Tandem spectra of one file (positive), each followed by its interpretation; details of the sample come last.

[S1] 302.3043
strong (>30%): 302.305 [precursor]
medium (5-30%): 88.076 [C4H10NO+] 106.086 [C4H12NO2+] 284.295 [C18H38NO+ (loss of H2O)]
weak (<5%): 102.091 [C5H12NO+] 258.287
Annotation: The ion is C18H40NO2+. Retention time: 356 s.
Ranked candidates: stearic acid, CCCCCCCCCCCCCCCCCC(=O)O as [M+NH4]+ (30%) | 2,2'-(Tetradecylimino)diethanol, CCCCCCCCCCCCCCN(CCO)CCO as [M+H]+ (8%) | other (62%)

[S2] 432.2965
strong (>30%): 136.060 [C5H6N5+] 137.044 [C5H5N4O+]
medium (5-30%): 138.043 345.138 432.298
weak (<5%): 97.100 [C7H13+] 327.126 349.173 363.142
Annotation: Likely formula C23H37N5O3 ([M+H]+, ion C23H38N5O3+). Retention time: 325 s.
Ranked candidates for C23H37N5O3 [M+H]+: O=C(O)CCCCCCCCCCCCCCCCC(=O)Nc1ncnc2nc[nH]c12 (in silico) (13%) | 9-(6-aminopurin-9-yl)-8-oxooctadecanoic acid, CCCCCCCCCC(C(=O)CCCCCCC(=O)O)n1cnc2c(N)ncnc21 (5%) | 10-(6-aminopurin-9-yl)-8-oxooctadecanoic acid, CCCCCCCCC(CC(=O)CCCCCCC(=O)O)n1cnc2c(N)ncnc21 (3%) | other (79%)

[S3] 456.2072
strong (>30%): 230.137 [C11H20NO4+] 258.133 [C12H20NO5+] 276.143 [C12H22NO6+]
medium (5-30%): 86.095 [C5H12N+] 127.038 [C6H7O3+] 132.100 [C6H14NO2+] 144.100 [C7H14NO2+] 145.048 [C6H9O4+] 161.067 210.111 [C11H16NO3+] 212.126 [C11H18NO3+] 231.141 248.148 [C11H22NO5+] 259.137 277.146 392.189 [C17H30NO9+ (loss of CH2O2 + H2O)] 438.195 [C18H32NO11+ (loss of H2O)]
weak (<5%): 85.027 [C4H5O2+]
Annotation: Likely formula C18H33NO12 ([M+H]+, ion C18H34NO12+). Retention time: 23 s.
Ranked candidates for C18H33NO12 [M+H]+: CC(C)CC(NCC1(O)OCC(O)C(OC2OC(CO)C(O)C(O)C2O)C1O)C(=O)O (23%) | CC(C)CC(NCC1(O)OC(CO)C(OC2OC(CO)C(O)C(O)C2O)C1O)C(=O)O (13%) | other (64%)

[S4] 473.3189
strong (>30%): 249.067 305.130 [C17H22O3P+] 361.193 [C21H30O3P+]
medium (5-30%): 184.888 250.076 306.134 362.199 363.199 417.256 [C25H38O3P+ (loss of C4H8)] 418.257 473.326
weak (<5%): 135.001
Annotation: Likely formula C29H45O3P ([M+H]+, ion C29H46O3P+). Class: Benzene and substituted derivatives. Retention time: 559 s.
Ranked candidates for C29H45O3P [M+H]+: CC(C)(C)c1ccc(OP(C)(=O)Oc2ccc(C(C)(C)C)cc2C(C)(C)C)c(C(C)(C)C)c1 (25%) | bis(2,4-ditert-butylphenyl) methyl phosphite, COP(Oc1ccc(C(C)(C)C)cc1C(C)(C)C)Oc1ccc(C(C)(C)C)cc1C(C)(C)C (14%) | Cc1cc(C(C)(C)C)c(OP(O)Oc2ccc(C(C)(C)C)cc2C(C)(C)C)c(C(C)(C)C)c1 (11%) | other (50%)

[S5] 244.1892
strong (>30%): 142.120 [C8H16NO+] 198.184 [C12H24NO+ (loss of CH2O2)]
medium (5-30%): 86.091 114.128 [C7H16N+] 121.100 [C9H13+] 124.110 [C8H14N+] 128.144 [C8H18N+] 156.139 199.188
Annotation: Likely formula C13H25NO3 ([M+H]+, ion C13H26NO3+). Retention time: 217 s.

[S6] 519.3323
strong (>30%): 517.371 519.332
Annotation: Unassigned. Retention time: 430 s.

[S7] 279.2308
strong (>30%): 67.054 [C5H7+] 81.068 [C6H9+] 95.084 [C7H11+] 109.100 [C8H13+]
medium (5-30%): 79.054 [C6H7+] 91.054 [C7H7+] 93.069 [C7H9+] 107.084 [C8H11+] 119.083 [C9H11+] 121.099 [C9H13+] 123.116 [C9H15+] 131.085 [C10H11+] 135.115 [C10H15+] 137.131 [C10H17+] 149.095 [C10H13O+] 149.132 [C11H17+] 159.115 173.130
Annotation: The ion is C18H31O2+. Retention time: 396 s.

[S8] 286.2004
strong (>30%): 85.027 [C4H5O2+]
medium (5-30%): 144.102 [C7H14NO2+] 206.163 227.128 [C12H19O4+ (loss of C3H9N)] 252.171 286.202
weak (<5%): 86.030
Annotation: Level 3: CAR 8:1 | C15H27NO4 | [M+H]+. Retention time: 222 s.

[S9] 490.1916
strong (>30%): 264.122 [C14H18NO4+] 292.117 [C15H18NO5+] 310.127 [C15H20NO6+]
medium (5-30%): 120.079 [C8H10N+] 127.037 [C6H7O3+] 132.079 [C9H10N+] 145.046 [C6H9O4+] 166.084 [C9H12NO2+] 178.085 [C10H12NO2+] 244.096 [C14H14NO3+] 246.113 265.125 293.119 311.130 472.182 [C21H30NO11+ (loss of H2O)]
weak (<5%): 85.028 [C4H5O2+] 99.042 [C5H7O2+] 198.093
Annotation: Likely formula C21H31NO12 ([M+H]+, ion C21H32NO12+). Class: Carboxylic acids and derivatives. Retention time: 31 s.
Ranked candidates for C21H31NO12 [M+H]+: O=C(O)C(Cc1ccccc1)NCC1(O)OCC(O)C(OC2OC(CO)C(O)C(O)C2O)C1O (24%) | O=C(O)C(Cc1ccccc1)NCC1(O)OC(CO)C(OC2OC(CO)C(O)C(O)C2O)C1O (in silico) (6%) | other (70%)

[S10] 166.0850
strong (>30%): 103.053 [C8H7+ (loss of CH5NO2)] 120.079 [C8H10N+ (loss of CH2O2)]
medium (5-30%): 91.052 [C7H7+ (loss of C2H5NO2)] 93.068 [C7H9+ (loss of C2H3NO2)] 104.056 121.082
weak (<5%): 77.037 [C6H5+ (loss of C3H7NO2)] 79.054
Annotation: The ion is C9H12NO2+. Retention time: 29 s.

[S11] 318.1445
strong (>30%): 233.078 [C13H13O4+ (loss of C3H7N3)] 248.102 [C12H14N3O3+ (loss of C4H6O)]
medium (5-30%): 137.056 178.086 [C10H12NO2+] 249.101 318.144 [precursor]
weak (<5%): 146.059 147.065 [C6H11O4+] 149.058 232.071 234.084 300.132 [C16H18N3O3+ (loss of H2O)]
Annotation: Likely formula C16H19N3O4 ([M+H]+, ion C16H20N3O4+). Retention time: 169 s.

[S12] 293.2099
strong (>30%): 107.047 [C7H7O+] 149.095 [C10H13O+]
medium (5-30%): 79.053 [C6H7+] 81.069 [C6H9+] 83.083 [C6H11+] 91.053 [C7H7+] 93.068 [C7H9+] 95.049 [C6H7O+] 95.084 [C7H11+] 105.069 [C8H9+] 107.085 [C8H11+] 119.084 [C9H11+] 121.102 137.093 [C9H13O+] 147.115 [C11H15+] 159.117 [C12H15+] 163.110 [C11H15O+] 275.200 [C18H27O2+ (loss of H2O)]
Annotation: [M+H-H2O]+ of C18H30O4. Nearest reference: FA 18:3;O2; the fit is partial. Retention time: 328 s.

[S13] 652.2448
strong (>30%): 292.118 [C15H18NO5+] 310.128 [C15H20NO6+]
medium (5-30%): 120.080 [C8H10N+] 166.085 [C9H12NO2+] 178.086 [C10H12NO2+] 244.095 [C14H14NO3+] 264.124 265.124 [C11H21O7+] 282.136 311.131 337.103 [C20H17O5+] 472.182 [C21H30NO11+] 634.234 [C27H40NO16+ (loss of H2O)]
weak (<5%): 127.037 293.116 [C19H17O3+] 338.107 473.186 622.028
Annotation: Likely formula C27H41NO17 ([M+H]+, ion C27H42NO17+). Retention time: 33 s.

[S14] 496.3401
strong (>30%): 184.072
medium (5-30%): 86.095 [C5H12N+] 104.106 [C5H14NO+] 124.999 [C2H6O4P+] 185.075 313.276 496.337 [precursor]
weak (<5%): 258.107 478.332
Annotation: Fragments are those of a lysophosphatidylcholine. Mass fits LPC 16:0, C24H50NO7P, as [M+H]+. Branching and the place of the chain on the backbone are not determined. Retention time: 391 s.

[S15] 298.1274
strong (>30%): 120.079 [C8H10N+] 131.054 132.080 [C9H10N+] 144.081 [C10H10N+] 234.111 [C13H16NO3+ (loss of CH2O2 + H2O)] 262.105 [C14H16NO4+ (loss of 2 H2O)]
medium (5-30%): 87.030 105.068 [C8H9+] 107.048 [C7H7O+] 130.064 [C9H8N+] 156.078 [C11H10N+] 162.088 174.090 [C11H12NO+] 198.089 [C13H12NO+] 216.103 235.113 252.120 [C13H18NO4+ (loss of CH2O2)] 280.117 [C14H18NO5+ (loss of H2O)]
Annotation: Likely formula C14H19NO6 ([M+H]+, ion C14H20NO6+). Retention time: 34 s.
Ranked candidates for C14H19NO6 [M+H]+: O=C(O)C(Cc1ccccc1)NCC1(O)OCC(O)C1O (28%) | O=CC(NC(Cc1ccccc1)C(=O)O)C(O)C(O)CO (in silico) (5%) | O=C(O)C(Cc1ccccc1)N=CC(O)C(O)C(O)CO (in silico) (3%) | other (64%)

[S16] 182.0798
strong (>30%): 91.053 [C7H7+ benzyl/tropylium] 95.047 [C6H7O+ from *c1ccc(O)cc1] 119.047 [C8H7O+ (loss of CH5NO2)] 123.043 [C7H7O2+ (loss of C2H5NO)] 136.074 [C8H10NO+ tyrosine immonium]
medium (5-30%): 77.037 [C6H5+ phenyl] 92.056 107.047 [C7H7O+ hydroxybenzyl] 118.065 120.050
weak (<5%): 103.053 109.063 [C7H9O+ from *Cc1ccc(O)cc1] 124.048 137.081 147.043 [C9H7O2+ (loss of H2O + NH3)]
Annotation: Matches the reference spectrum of Tyrosine. Formula C9H11NO3, ion [M+H]+, structure NC(Cc1ccc(O)cc1)C(=O)O. Retention time: 21 s.

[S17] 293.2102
strong (>30%): 95.048 [C6H7O+] 151.110 [C10H15O+]
medium (5-30%): 81.069 [C6H9+] 93.069 [C7H9+] 105.070 [C8H9+] 119.084 [C9H11+] 121.102 [C9H13+] 131.084 [C10H11+] 135.113 145.100 [C11H13+] 149.096 [C10H13O+] 152.112 163.111 [C11H15O+] 223.131 [C13H19O3+ (loss of C5H10)]
weak (<5%): 79.054 [C6H7+] 95.082 117.069 [C9H9+] 205.120 [C13H17O2+ (loss of C5H12O)]
Annotation: The ion is C18H29O3+. Retention time: 432 s.

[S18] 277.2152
strong (>30%): 79.053 [C6H7+] 81.069 [C6H9+] 93.069 [C7H9+] 107.084 [C8H11+] 121.100 [C9H13+] 135.115 [C10H15+]
medium (5-30%): 67.053 [C5H7+] 80.056 91.053 [C7H7+] 95.083 [C7H11+] 109.099 [C8H13+] 122.104 131.083 [C10H11+] 133.100 [C10H13+] 136.118 149.132 [C11H17+] 159.115 [C12H15+] 277.214 [precursor]
Annotation: The ion is C18H29O2+. Class: Fatty Acyls. Retention time: 303 s.

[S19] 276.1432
strong (>30%): 86.095 [C5H12N+] 212.126 [C11H18NO3+ (loss of CH2O2 + H2O)] 230.137 [C11H20NO4+ (loss of CH2O2)]
medium (5-30%): 87.031 88.037 [C3H6NO2+] 98.096 [C6H12N+] 112.037 [C5H6NO2+] 128.106 [C7H14NO+] 132.101 [C6H14NO2+] 138.969 143.058 156.979 161.068 168.100 [C9H14NO2+] 170.115 [C9H16NO2+] 210.111 [C11H16NO3+ (loss of CH6O3)] 258.132 [C12H20NO5+ (loss of H2O)] 276.146
Annotation: The ion is C12H22NO6+. Retention time: 23 s.

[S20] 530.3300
strong (>30%): 417.245 530.329 [precursor]
medium (5-30%): 86.095 [C5H12N+] 112.085 [C5H10N3+] 115.085 [C5H11N2O+] 175.117 [C6H15N4O2+] 197.127 [C10H17N2O2+] 225.124 253.164 267.156 271.175 399.234 418.248
weak (<5%): 228.171 [C16H22N+] 229.153 [C11H21N2O3+] 272.178 288.200 [C12H26N5O3+] 384.261
Annotation: Likely formula C23H43N7O7 ([M+H]+, ion C23H44N7O7+). Retention time: 207 s.

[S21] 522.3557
strong (>30%): 184.072
medium (5-30%): 104.105 [C5H14NO+] 124.999 [C2H6O4P+] 185.076 339.292 522.351 [precursor]
weak (<5%): 86.095 [C5H12N+] 258.111 504.341
Annotation: Fragments are those of a lysophosphatidylcholine. Mass fits LPC 18:1, C26H52NO7P, as [M+H]+. Double-bond position and branching are not determined. Retention time: 401 s.

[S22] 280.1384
strong (>30%): 198.110 [C10H16NO3+ (loss of CH6O4)] 216.122 [C10H18NO4+ (loss of CH2O2 + H2O)] 244.116 [C11H18NO5+ (loss of 2 H2O)] 262.127 [C11H20NO6+ (loss of H2O)]
medium (5-30%): 72.081 [C4H10N+] 84.079 [C5H10N+] 112.038 114.090 [C6H12NO+] 116.962 127.038 130.085 [C6H12NO2+] 143.057 150.078 154.085 [C8H12NO2+] 156.101 [C8H14NO2+] 161.067 196.095 [C10H14NO3+ (loss of CH8O4)] 217.126
Annotation: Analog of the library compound (CC(C)(C)C(N)C(=O)OCC(=O)C(O)C(O)C(O)CO); mass difference -14.0157, -CH2. Ion C11H22NO7+, neutral C11H21NO7. The formula is firmer than the structure. Retention time: 19 s.

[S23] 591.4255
strong (>30%): 411.362 [C29H47O+] 412.367
medium (5-30%): 413.363 [C25H49O4+] 589.429
weak (<5%): 429.376
Annotation: Likely formula C35H58O7 ([M+H]+, ion C35H59O7+). Retention time: 480 s.
Ranked candidates for C35H58O7 [M+H]+: CCC(CCC(C)C1CCC2C3C(=O)C=C4CC(OC5OC(CO)C(O)C(O)C5O)CCC4(C)C3CCC12C)C(C)C (47%) | other (53%)

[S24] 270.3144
strong (>30%): 186.220 [C12H28N+ (loss of C6H12)] 270.314 [precursor]
weak (<5%): 102.128 [C6H16N+] 184.205 [C12H26N+ (loss of C6H14)] 187.223
Annotation: The ion is C18H40N+. Retention time: 370 s.

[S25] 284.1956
strong (>30%): 114.064 [C4H8N3O+] 206.164 [C12H20N3+ (loss of C2H6O3)] 252.169 [C13H22N3O2+ (loss of CH4O)]
medium (5-30%): 122.068 [C6H8N3+] 137.092 [C4H13N2O3+] 139.111 [C9H15O+] 146.089 163.121 [C10H15N2+] 171.138 [C10H19O2+] 207.166 224.172 [C12H22N3O+ (loss of C2H4O2)] 234.159 [C13H20N3O+ (loss of CH6O2)] 253.173 284.195 [precursor]
weak (<5%): 71.084 150.127 [C10H16N+] 182.088 [C8H12N3O2+] 208.146
Annotation: Likely formula C14H25N3O3 ([M+H]+, ion C14H26N3O3+). Retention time: 210 s.

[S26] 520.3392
strong (>30%): 184.072
medium (5-30%): 104.106 [C5H14NO+] 185.076 520.340 [precursor]
weak (<5%): 86.095 125.000 502.333
Annotation: Level 3: LPC 18:2 | C26H50NO7P | [M+H]+. Retention time: 378 s.

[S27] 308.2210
strong (>30%): 290.211 [C18H28NO2+ (loss of H2O)] 308.221 [precursor]
medium (5-30%): 122.059 [C7H8NO+] 136.074 [C8H10NO+] 179.129 262.215 [C17H28NO+ (loss of CH2O2)] 291.214
weak (<5%): 123.066 192.136 [C12H18NO+]
Annotation: Likely formula C18H29NO3 ([M+H]+, ion C18H30NO3+). Class: Pyridines and derivatives. Retention time: 252 s.

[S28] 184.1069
strong (>30%): 91.053 [C7H7+ (loss of CH7N3O2)] 95.048 [C6H7O+ (loss of C2H7N3O)] 119.048 123.042 [C7H7O2+ (loss of CH7N3)] 136.074
medium (5-30%): 77.038 [C6H5+] 92.055 107.047 114.064 [C4H8N3O+ (loss of C4H6O)] 118.063 120.052 124.045 137.077 147.045
weak (<5%): 70.064 121.062 124.087 152.081
Annotation: The ion is C8H14N3O2+. Retention time: 20 s.

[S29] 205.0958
strong (>30%): 118.064 [C8H8N+ from *c1c[nH]c2ccccc12] 143.071 144.079 [C10H10N+ (loss of CH3NO2)] 146.059 [C9H8NO+ (loss of C2H5NO)]
medium (5-30%): 91.053 [C7H7+] 115.053 [C9H7+ (loss of C2H6N2O2)] 117.056 130.063 [C9H8N+ indolylmethyl (quinolinium)] 132.078 [C9H10N+ from *Cc1c[nH]c2ccccc12] 142.064 [C10H8N+ (loss of CH5NO2)] 145.084 147.061 159.092 [C10H11N2+ tryptophan immonium] 170.058 [C11H8NO+ (loss of H2O + NH3)] 188.072
weak (<5%): 119.068 133.080 171.061
Annotation: [M+H]+ of Tryptophan (C11H12N2O2); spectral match. NC(Cc1c[nH]c2ccccc12)C(=O)O. Retention time: 57 s.

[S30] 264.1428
strong (>30%): 200.127 [C10H18NO3+ (loss of CH2O2 + H2O)]
medium (5-30%): 86.096 [C5H12N+] 87.030 98.095 [C6H12N+] 128.106 [C7H14NO+] 131.056 182.116 [C10H16NO2+ (loss of CH6O4)] 201.129 218.138 [C10H20NO4+ (loss of CH2O2)] 228.122 [C11H18NO4+ (loss of 2 H2O)] 246.132 [C11H20NO5+ (loss of H2O)]
weak (<5%): 85.026 88.037 126.052 [C6H8NO2+] 144.064 164.105 [C10H14NO+]
Annotation: Likely formula C11H21NO6 ([M+H]+, ion C11H22NO6+). Retention time: 24 s.
Ranked candidates for C11H21NO6 [M+H]+: CC(C)CC(NCC(=O)C(O)C(O)CO)C(=O)O (19%) | CC(C)CC(NCC1(O)OCC(O)C1O)C(=O)O (in silico) (16%) | other (65%)

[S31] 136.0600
strong (>30%): 110.034 119.034 [C5H3N4+ (loss of NH3)]
medium (5-30%): 91.054 92.022 [C4H2N3+ (loss of CH4N2)] 94.038 [C4H4N3+ (loss of CH2N2)] 120.018 136.060 [precursor]
weak (<5%): 82.038 [C3H4N3+ (loss of C2H2N2)] 120.039
Annotation: The ion is C5H6N5+. Class: Imidazopyrimidines. Retention time: 19 s.

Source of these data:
Species: Homo sapiens
Acquired on: maXis
Clinical group: pregnant
Material: vaginal swab
Treatment: after probiotic supplement
Method: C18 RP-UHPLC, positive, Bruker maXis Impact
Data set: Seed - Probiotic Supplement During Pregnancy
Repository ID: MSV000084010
